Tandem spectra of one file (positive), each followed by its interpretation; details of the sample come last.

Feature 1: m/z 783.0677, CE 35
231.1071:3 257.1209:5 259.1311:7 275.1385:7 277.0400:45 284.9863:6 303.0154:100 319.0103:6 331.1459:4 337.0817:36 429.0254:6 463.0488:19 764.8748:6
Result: Ion formula C34H23O22+; adduct and structure open. Class: Tannins. RT = 20.0 min

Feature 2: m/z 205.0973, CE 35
188.0715:100[C11H10NO2+ loss of NH3] 189.0725:5
Result: Ion formula C11H13N2O2+; adduct and structure open. RT = 17.4 min

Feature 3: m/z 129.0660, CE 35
83.0123:100[C4H3O2+ loss of CH6N2]
Result: Ion formula C5H9N2O2+; adduct and structure open. RT = 6.4 min

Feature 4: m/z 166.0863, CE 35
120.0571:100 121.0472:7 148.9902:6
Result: Ion formula C9H12NO2+; adduct and structure open. RT = 14.6 min

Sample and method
Listed for the study as a whole: Jatropha curcas, blank sample
MS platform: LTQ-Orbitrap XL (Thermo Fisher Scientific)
Sample metadata: dev stage: stage 4; tissue: fruit; isolate: KDRI2022_SE15_JC0004
Data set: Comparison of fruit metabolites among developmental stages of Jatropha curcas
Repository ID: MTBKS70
